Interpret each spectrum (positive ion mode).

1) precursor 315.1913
short, below 8% | 251.1751 [C14H23N2O2+] 226.1439 [C12H20NO3+] 157.1055 124.0757 [C7H10NO+] 112.0762 [C6H10NO+] 84.0808 [C5H10N+] 70.0654 [C4H8N+]
medium, 8-33% | 297.1802 [C15H25N2O4+] 180.1382 [C11H18NO+] 166.0863 [C9H12NO2+] 138.0913 [C8H12NO+] 110.0601 [C6H8NO+]
tall, above 33% of base peak | 156.1020 [C8H14NO2+] 111.0679
Tentative composition C15H27N2O5+. tR 197 s.

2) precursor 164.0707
short, below 8% | 121.0841 103.0542 [C8H7+] 100.0242 79.0544 [C6H7+] 56.9652
medium, 8-33% | 146.0600 [C9H8NO+] 136.0756 [C8H10NO+] 118.0651 [C8H8N+] 93.0699 [C7H9+]
tall, above 33% of base peak | 164.0706 [C9H10NO2+ precursor] 120.0808 [C8H10N+]
Ion C9H10NO2+, likely [M+H]+ of C9H9NO2; structure open. tR 184 s.

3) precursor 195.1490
short, below 8% | 189.0430 136.0759 [C8H10NO+] 94.0651 [C6H8N+] 56.9652
medium, 8-33% | 153.1386 [C9H17N2+] 89.0597 82.0652 [C5H8N+] 72.0810 [C4H10N+] 72.0446 [C3H6NO+]
tall, above 33% of base peak | 195.1491 [C11H19N2O+ precursor] 136.1121 [C9H14N+] 114.0913 [C6H12NO+]
Composition C11H19N2O+; not identified further. tR 195 s.

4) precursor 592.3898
short, below 8% | 161.0446 [C6H9O5+] 147.0652 [C6H11O4+] 131.0703 [C6H11O3+]
medium, 8-33% | 177.1122 [C8H17O4+] 87.0441 [C4H7O2+]
tall, above 33% of base peak | 133.0859 103.0390 [C4H7O3+] 89.0597 [C4H9O2+]
Ion C26H58NO13+, likely [M+NH4]+ of C26H54O13; structure open. tR 177 s.

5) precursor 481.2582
short, below 8% | 428.2180 355.2590 [C19H35N2O4+] 325.1904 320.1529 [C14H26NO5S+] 269.1745 [C15H25O4+] 212.1646 [C12H22NO2+] 162.1129 [C7H16NO3+] 148.1121 [C10H14N+] 133.0861 120.0806 [C8H10N+] 116.0706 [C5H10NO2+] 87.0442 [C4H7O2+] 86.0965 [C5H12N+] 83.0855 [C6H11+] 83.0492 [C5H7O+] 72.0810 [C4H10N+]
medium, 8-33% | 302.1410 [C14H24NO4S+] 231.1592 [C12H23O4+] 167.1431 [C11H19O+] 149.1326 [C11H17+] 144.1019 [C7H14NO2+] 89.0597 [C4H9O2+] 70.0654 [C4H8N+] 60.0812 [C3H10N+]
tall, above 33% of base peak | 481.2596 [C21H41N2O8S+ precursor] 356.2432 [C19H34NO5+] 126.0219 [C2H8NO3S+] 85.0285 [C4H5O2+]
Ion C21H41N2O8S+, likely [M+H]+ of C21H40N2O8S; structure open. tR 197 s.
Ranked candidates for C21H40N2O8S [M+H]+: C[N+](C)(C)CC(CC(=O)[O-])OC(=O)CCCCCCCCCCC(=O)NCCS(=O)(=O)O (in silico), p=22% | other, p=78%

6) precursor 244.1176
short, below 8% | 182.1174 [C10H16NO2+] 156.1019 [C8H14NO2+] 136.1122 [C9H14N+] 128.0704 [C6H10NO2+] 127.0388 [C6H7O3+] 120.0808 [C8H10N+] 110.0965 [C7H12N+] 107.0491 [C7H7O+] 101.0597 [C5H9O2+] 99.0440 [C5H7O2+] 85.0649 [C5H9O+] 84.0809 [C5H10N+] 81.0335 [C5H5O+]
medium, 8-33% | 244.1175 [C11H18NO5+ precursor] 226.1075 [C11H16NO4+] 146.0812 [C6H12NO3+] 118.0862 [C5H12NO2+] 98.0600 [C5H8NO+] 86.0965 [C5H12N+] 82.0652 [C5H8N+] 70.0654 [C4H8N+] 55.0547 [C4H7+]
tall, above 33% of base peak | 198.1124 [C10H16NO3+] 180.1019 [C10H14NO2+] 154.1227 [C9H16NO+] 152.1070 [C9H14NO+] 83.0492 [C5H7O+] 72.0810 [C4H10N+]
Ion C11H18NO5+, likely [M+H]+ of C11H17NO5; structure open. Likely class: Carboxylic acids and derivatives. tR 179 s.
Ranked candidates for C11H17NO5 [M+H]+: CC(C)C(NC(=O)CC=CCC(=O)O)C(=O)O (in silico), p=13% | CC(C(=O)O)=C(C)C(=O)NC(C(=O)O)C(C)C, p=10% | other, p=77%

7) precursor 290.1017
short, below 8% | 247.1155 198.0913 [C13H12NO+] 166.0480 95.0489 [C6H7O+] 94.0651 [C6H8N+] 86.0965 83.0492 [C5H7O+] 70.0654 [C4H8N+]
medium, 8-33% | 272.0913 [C15H14NO4+] 147.0440 [C9H7O2+] 121.0647 [C8H9O+] 119.0491 [C8H7O+] 85.0285 [C4H5O2+]
tall, above 33% of base peak | 246.1124 [C14H16NO3+] 244.0970 [C14H14NO3+] 226.0866 [C14H12NO2+] 200.1070 [C13H14NO+] 165.0547 [C9H9O3+] 123.0440 [C7H7O2+] 107.0491 [C7H7O+] 82.0652 [C5H8N+]
Ion C15H16NO5+, likely [M+H]+ of C15H15NO5; structure open. tR 193 s.

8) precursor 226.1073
short, below 8% | 167.0897 108.0807 [C7H10N+] 94.0650 [C6H8N+] 82.0652 [C5H8N+]
medium, 8-33% | 226.1071 [C11H16NO4+ precursor] 184.9691 138.0912 [C8H12NO+] 138.0549 [C7H8NO2+] 107.0491 [C7H7O+]
tall, above 33% of base peak | 184.0968 [C9H14NO3+] 166.0863 [C9H12NO2+] 120.0808 [C8H10N+]
Ion C11H16NO4+, likely [M+H]+ of C11H15NO4; structure open. Likely class: Carboxylic acids and derivatives. tR 192 s.

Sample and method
Sample origin: Homo sapiens
MS platform: Q Exactive
Study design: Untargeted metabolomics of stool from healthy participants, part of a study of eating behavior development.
Run details: method: C18 RP-UHPLC, Q Exactive, positive mode; extract: ethanol-water (9:1); clinical group: healthy; material: stool
Study: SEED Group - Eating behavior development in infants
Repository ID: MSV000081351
